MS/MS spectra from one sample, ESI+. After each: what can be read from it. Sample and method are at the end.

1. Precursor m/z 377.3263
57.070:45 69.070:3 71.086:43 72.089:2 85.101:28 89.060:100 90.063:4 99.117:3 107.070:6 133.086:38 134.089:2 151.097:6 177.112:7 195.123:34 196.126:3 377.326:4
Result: Ion formula C21H45O5+; adduct and structure open. Class: Organooxygen compounds. Retention 4.8 min.
Fragment ions: 377.326 C21H45O5+ (precursor) | 195.123 C8H19O5+ | 151.097 C6H15O4+ | 107.070 C4H11O3+ | 85.101 C6H13+ | 71.086 C5H11+ | 57.070 C4H9+

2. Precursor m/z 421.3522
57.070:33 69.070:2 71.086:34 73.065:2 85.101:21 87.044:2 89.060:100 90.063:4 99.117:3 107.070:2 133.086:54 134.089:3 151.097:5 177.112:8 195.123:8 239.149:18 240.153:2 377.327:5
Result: Ion C23H49O6+, likely [M+H]+ of C23H48O6; structure open. Class: Organooxygen compounds. Retention 4.8 min.
Chance of each structure for C23H48O6 [M+H]+: 2-[2-[2-[2-(2-tridecoxyethoxy)ethoxy]ethoxy]ethoxy]ethanol, CCCCCCCCCCCCCOCCOCCOCCOCCOCCO 48% | other 52%
Fragment ions: 377.327 C21H45O5+ | 239.149 C10H23O6+ | 195.123 C8H19O5+ | 151.097 C6H15O4+ | 85.101 C6H13+ | 71.086 C5H11+ | 57.070 C4H9+

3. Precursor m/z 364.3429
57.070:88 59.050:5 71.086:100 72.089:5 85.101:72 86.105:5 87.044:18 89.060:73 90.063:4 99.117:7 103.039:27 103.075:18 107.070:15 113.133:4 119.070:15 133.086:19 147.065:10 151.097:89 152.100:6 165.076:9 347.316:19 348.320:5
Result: Ion C20H46NO4+, likely [M+NH4]+ of C20H42O4; structure open. Class: Organooxygen compounds. Retention 4.8 min.
Chance of each structure for C20H42O4 [M+NH4]+: 2-[2-(2-tetradecoxyethoxy)ethoxy]ethanol, CCCCCCCCCCCCCCOCCOCCOCCO 44% | other 56%
Fragment ions: 347.316 C20H43O4+ | 151.097 C6H15O4+ | 119.070 C5H11O3+ | 107.070 C4H11O3+ | 103.075 C5H11O2+ | 103.039 C4H7O3+ | 99.117 C7H15+ | 87.044 C4H7O2+ | 85.101 C6H13+ | 71.086 C5H11+ | 59.050 C3H7O+ | 57.070 C4H9+

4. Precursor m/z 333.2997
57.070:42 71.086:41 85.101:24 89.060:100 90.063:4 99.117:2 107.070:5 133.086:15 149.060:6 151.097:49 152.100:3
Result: Ion formula C19H41O4+; adduct and structure open. Class: Organooxygen compounds. Retention 4.8 min.
Fragment ions: 151.097 C6H15O4+ | 107.070 C4H11O3+ | 85.101 C6H13+ | 71.086 C5H11+ | 57.070 C4H9+

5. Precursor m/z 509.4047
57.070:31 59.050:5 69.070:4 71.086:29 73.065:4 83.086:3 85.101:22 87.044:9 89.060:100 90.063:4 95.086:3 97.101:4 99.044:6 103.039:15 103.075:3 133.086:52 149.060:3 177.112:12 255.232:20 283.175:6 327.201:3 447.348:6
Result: Ion C27H57O8+, likely [M+H]+ of C27H56O8; structure open. Class: Organooxygen compounds. Retention 4.8 min.
Chance of each structure for C27H56O8 [M+H]+: CCCCCCCCCCCCCOCCOCCOCCOCCOCCOCCOCCO 30% | CC(C)CCCCCCCCCCOCCOCCOCCOCCOCCOCCOCCO 10% | other 60%
Fragment ions: 283.175 C12H27O7+ | 255.232 C16H31O2+ | 103.039 C4H7O3+ | 99.044 C5H7O2+ | 97.101 C7H13+ | 87.044 C4H7O2+ | 85.101 C6H13+ | 73.065 C4H9O+ | 71.086 C5H11+ | 69.070 C5H9+ | 59.050 C3H7O+ | 57.070 C4H9+

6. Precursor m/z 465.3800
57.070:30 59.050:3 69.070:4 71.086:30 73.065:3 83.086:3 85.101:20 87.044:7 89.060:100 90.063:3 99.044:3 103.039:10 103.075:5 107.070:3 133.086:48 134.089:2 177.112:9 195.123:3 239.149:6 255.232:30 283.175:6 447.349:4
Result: Ion C25H53O7+, likely [M+H]+ of C25H52O7; structure open. Class: Organooxygen compounds. Retention 4.9 min.
Chance of each structure for C25H52O7 [M+H]+: CCCCCCCCCCCCCOCCOCCOCCOCCOCCOCCO 30% | CC(C)CCCCCCCCCCOCCOCCOCCOCCOCCOCCO 12% | other 58%
Fragment ions: 283.175 C12H27O7+ | 255.232 C16H31O2+ | 239.149 C10H23O6+ | 103.075 C5H11O2+ | 103.039 C4H7O3+ | 87.044 C4H7O2+ | 85.101 C6H13+ | 71.086 C5H11+ | 69.070 C5H9+ | 57.070 C4H9+

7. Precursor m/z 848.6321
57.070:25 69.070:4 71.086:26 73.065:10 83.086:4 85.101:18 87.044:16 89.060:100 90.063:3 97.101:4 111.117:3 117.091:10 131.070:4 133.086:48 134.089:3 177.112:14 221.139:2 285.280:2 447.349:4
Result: Ion C42H90NO15+, likely [M+NH4]+ of C42H86O15; structure open. Class: Organooxygen compounds. Retention 5.0 min.
Chance of each structure for C42H86O15 [M+NH4]+: CCCCCCCCCCCCCCOCCOCCOCCOCCOCCOCCOCCOCCOCCOCCOCCOCCOCCOCCO 30% | other 70%
Fragment ions: 177.112 C8H17O4+ | 133.086 C6H13O3+ | 131.070 C6H11O3+ | 117.091 C6H13O2+ | 97.101 C7H13+ | 89.060 C4H9O2+ | 87.044 C4H7O2+ | 85.101 C6H13+ | 83.086 C6H11+ | 73.065 C4H9O+ | 71.086 C5H11+ | 57.070 C4H9+

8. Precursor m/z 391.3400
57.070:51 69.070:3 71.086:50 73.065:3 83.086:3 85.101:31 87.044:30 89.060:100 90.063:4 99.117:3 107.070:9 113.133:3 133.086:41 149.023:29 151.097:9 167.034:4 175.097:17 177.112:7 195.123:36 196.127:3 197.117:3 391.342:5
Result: Ion formula C22H47O5+; adduct and structure open. Class: Organooxygen compounds. Retention 5.0 min.
Fragment ions: 391.342 C22H47O5+ (precursor) | 195.123 C8H19O5+ | 175.097 C8H15O4+ | 151.097 C6H15O4+ | 107.070 C4H11O3+ | 87.044 C4H7O2+ | 85.101 C6H13+ | 71.086 C5H11+ | 57.070 C4H9+

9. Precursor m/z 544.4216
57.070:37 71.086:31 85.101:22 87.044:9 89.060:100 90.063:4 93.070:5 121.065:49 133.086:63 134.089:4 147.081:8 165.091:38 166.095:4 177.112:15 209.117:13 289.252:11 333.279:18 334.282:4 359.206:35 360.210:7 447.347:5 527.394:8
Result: Ion C30H58NO7+, likely [M+NH4]+ of C30H54O7; structure open. Class: Benzene and substituted derivatives. Retention 5.0 min.
Fragment ions: 527.394 C30H55O7+ | 447.347 C28H47O4+ | 359.206 C18H31O7+ | 289.252 C20H33O+ | 209.117 C12H17O3+ | 165.091 C10H13O2+ | 147.081 C10H11O+ | 121.065 C8H9O+ | 93.070 C7H9+ | 87.044 C4H7O2+ | 85.101 C6H13+ | 71.086 C5H11+ | 57.070 C4H9+

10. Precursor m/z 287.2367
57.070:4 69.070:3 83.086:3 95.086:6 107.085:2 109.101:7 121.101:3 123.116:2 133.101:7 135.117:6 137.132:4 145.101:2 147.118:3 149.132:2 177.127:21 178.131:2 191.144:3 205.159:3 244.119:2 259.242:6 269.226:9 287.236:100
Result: Ion formula C20H31O+; adduct and structure open. Retention 5.2 min.
Fragment ions: 287.236 C20H31O+ (precursor) | 269.226 C20H29+ | 259.242 C19H31+ | 205.159 C14H21O+ | 191.144 C13H19O+ | 177.127 C12H17O+ | 149.132 C11H17+ | 147.118 C11H15+ | 145.101 C11H13+ | 137.132 C10H17+ | 135.117 C10H15+ | 133.101 C10H13+ | 123.116 C9H15+ | 121.101 C9H13+ | 109.101 C8H13+ | 107.085 C8H11+ | 95.086 C7H11+ | 83.086 C6H11+ | 69.070 C5H9+ | 57.070 C4H9+

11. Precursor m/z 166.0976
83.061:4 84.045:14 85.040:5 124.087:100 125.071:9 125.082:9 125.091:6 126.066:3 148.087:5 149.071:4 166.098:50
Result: Ion formula C8H12N3O+; adduct and structure open. Retention 5.6 min.
Fragment ions: 166.098 C8H12N3O+ (precursor) | 149.071 C8H9N2O+ | 148.087 C8H10N3+ | 125.071 C6H9N2O+ | 124.087 C6H10N3+ | 85.040 C3H5N2O+ | 84.045 C4H6NO+

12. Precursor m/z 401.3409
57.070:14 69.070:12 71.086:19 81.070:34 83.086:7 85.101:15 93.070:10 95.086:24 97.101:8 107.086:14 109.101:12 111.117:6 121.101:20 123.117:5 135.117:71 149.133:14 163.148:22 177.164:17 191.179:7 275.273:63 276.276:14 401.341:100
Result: Ion formula C27H45O2+; adduct and structure open. Retention 5.8 min.
Fragment ions: 401.341 C27H45O2+ (precursor) | 275.273 C20H35+ | 191.179 C14H23+ | 177.164 C13H21+ | 163.148 C12H19+ | 149.133 C11H17+ | 135.117 C10H15+ | 123.117 C9H15+ | 121.101 C9H13+ | 111.117 C8H15+ | 109.101 C8H13+ | 107.086 C8H11+ | 97.101 C7H13+ | 95.086 C7H11+ | 93.070 C7H9+ | 85.101 C6H13+ | 83.086 C6H11+ | 81.070 C6H9+ | 71.086 C5H11+ | 69.070 C5H9+ | 57.070 C4H9+

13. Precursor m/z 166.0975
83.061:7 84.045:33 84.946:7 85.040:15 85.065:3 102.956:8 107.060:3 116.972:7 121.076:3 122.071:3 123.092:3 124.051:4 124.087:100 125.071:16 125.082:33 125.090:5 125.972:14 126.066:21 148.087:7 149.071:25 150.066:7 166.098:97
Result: Ion formula C8H12N3O+; adduct and structure open. Retention 6.1 min.
Fragment ions: 166.098 C8H12N3O+ (precursor) | 150.066 C7H8N3O+ | 149.071 C8H9N2O+ | 148.087 C8H10N3+ | 126.066 C5H8N3O+ | 125.071 C6H9N2O+ | 124.087 C6H10N3+ | 85.040 C3H5N2O+ | 84.045 C4H6NO+ | 83.061 C4H7N2+

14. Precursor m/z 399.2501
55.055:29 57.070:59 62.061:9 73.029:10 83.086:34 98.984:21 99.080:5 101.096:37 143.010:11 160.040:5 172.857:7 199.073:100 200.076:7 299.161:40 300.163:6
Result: C18H39O7P, seen as [M+H]+; assigned to Tri(butoxyethyl)phosphate, CCCCOCCOP(=O)(OCCOCCCC)OCCOCCCC. Class: Organic phosphoric acids and derivatives. Retention 6.1 min.
Chance of each structure for C18H39O7P [M+H]+: Tri(butoxyethyl)phosphate, CCCCOCCOP(=O)(OCCOCCCC)OCCOCCCC 96% | other 4%
Fragment ions: 299.161 C12H28O6P+ | 199.073 C6H16O5P+ | 143.010 C2H8O5P+ | 101.096 C6H13O+ | 99.080 C6H11O+ | 98.984 H4O4P+ | 83.086 C6H11+ | 73.029 C3H5O2+ | 57.070 C4H9+ | 55.055 C4H7+

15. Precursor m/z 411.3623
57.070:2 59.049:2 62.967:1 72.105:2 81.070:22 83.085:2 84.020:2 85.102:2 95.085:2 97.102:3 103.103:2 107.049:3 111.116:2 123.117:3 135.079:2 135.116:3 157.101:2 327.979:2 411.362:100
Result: Ion formula C29H47O+; adduct and structure open. Class: Steroids and steroid derivatives. Retention 6.2 min.
Fragment ions: 411.362 C29H47O+ (precursor) | 157.101 C12H13+ | 135.116 C10H15+ | 123.117 C9H15+ | 111.116 C8H15+ | 107.049 C7H7O+ | 97.102 C7H13+ | 95.085 C7H11+ | 85.102 C6H13+ | 83.085 C6H11+ | 81.070 C6H9+ | 59.049 C3H7O+ | 57.070 C4H9+

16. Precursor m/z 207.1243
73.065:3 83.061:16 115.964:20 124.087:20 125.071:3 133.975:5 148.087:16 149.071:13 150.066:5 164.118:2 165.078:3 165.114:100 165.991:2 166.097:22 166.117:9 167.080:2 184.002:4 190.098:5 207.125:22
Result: Ion formula C10H15N4O+; adduct and structure open. Retention 6.4 min.
Fragment ions: 207.125 C10H15N4O+ (precursor) | 190.098 C10H12N3O+ | 166.097 C8H12N3O+ | 165.114 C8H13N4+ | 150.066 C7H8N3O+ | 149.071 C8H9N2O+ | 148.087 C8H10N3+ | 124.087 C6H10N3+ | 83.061 C4H7N2+

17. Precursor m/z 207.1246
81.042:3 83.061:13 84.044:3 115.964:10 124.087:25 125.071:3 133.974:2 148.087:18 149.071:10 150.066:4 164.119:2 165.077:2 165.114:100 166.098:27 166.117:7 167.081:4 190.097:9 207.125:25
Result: Ion formula C10H15N4O+; adduct and structure open. Retention 6.6 min.
Fragment ions: 207.125 C10H15N4O+ (precursor) | 190.097 C10H12N3O+ | 166.098 C8H12N3O+ | 165.114 C8H13N4+ | 150.066 C7H8N3O+ | 149.071 C8H9N2O+ | 148.087 C8H10N3+ | 124.087 C6H10N3+ | 83.061 C4H7N2+

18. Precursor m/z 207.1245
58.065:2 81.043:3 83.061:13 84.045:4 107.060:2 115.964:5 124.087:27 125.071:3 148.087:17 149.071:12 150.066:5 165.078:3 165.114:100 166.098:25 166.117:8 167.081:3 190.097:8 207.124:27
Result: Ion formula C10H15N4O+; adduct and structure open. Retention 6.7 min.
Fragment ions: 207.124 C10H15N4O+ (precursor) | 190.097 C10H12N3O+ | 166.098 C8H12N3O+ | 165.114 C8H13N4+ | 150.066 C7H8N3O+ | 149.071 C8H9N2O+ | 148.087 C8H10N3+ | 124.087 C6H10N3+ | 83.061 C4H7N2+

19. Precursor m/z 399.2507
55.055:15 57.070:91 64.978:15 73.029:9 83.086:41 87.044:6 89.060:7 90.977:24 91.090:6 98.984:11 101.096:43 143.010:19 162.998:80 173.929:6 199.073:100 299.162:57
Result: C18H39O7P, seen as [M+H]+; assigned to Tri(butoxyethyl)phosphate, CCCCOCCOP(=O)(OCCOCCCC)OCCOCCCC. Class: Organic phosphoric acids and derivatives. Retention 6.7 min.
Chance of each structure for C18H39O7P [M+H]+: Tri(butoxyethyl)phosphate, CCCCOCCOP(=O)(OCCOCCCC)OCCOCCCC 90% | other 10%
Fragment ions: 299.162 C12H28O6P+ | 199.073 C6H16O5P+ | 143.010 C2H8O5P+ | 101.096 C6H13O+ | 98.984 H4O4P+ | 89.060 C4H9O2+ | 87.044 C4H7O2+ | 83.086 C6H11+ | 73.029 C3H5O2+ | 57.070 C4H9+ | 55.055 C4H7+

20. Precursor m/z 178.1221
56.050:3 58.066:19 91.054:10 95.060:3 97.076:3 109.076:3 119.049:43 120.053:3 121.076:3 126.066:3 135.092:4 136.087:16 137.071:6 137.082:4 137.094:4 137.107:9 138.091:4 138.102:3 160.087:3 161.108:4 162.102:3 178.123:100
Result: Ion formula C11H16NO+; adduct and structure open. Retention 6.8 min.
Chance of each structure for C11H16NO [M]+: (2-formylphenyl)methyl-trimethylazanium, C[N+](C)(C)Cc1ccccc1C=O 8% | (3-formylphenyl)methyl-trimethylazanium, C[N+](C)(C)Cc1cccc(C=O)c1 5% | other 87%
Fragment ions: 178.123 C11H16NO+ (precursor) | 138.091 C8H12NO+ | 119.049 C8H7O+ | 91.054 C7H7+ | 58.066 C3H8N+ | 56.050 C3H6N+

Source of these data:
Organism or sample type: Homo sapiens
Mass spectrometer: Q Exactive
Sample: method: C18 reverse phase, positive ESI, Q Exactive; material: oral cavity swab; extract: ethanol-water (9:1); time: day 3
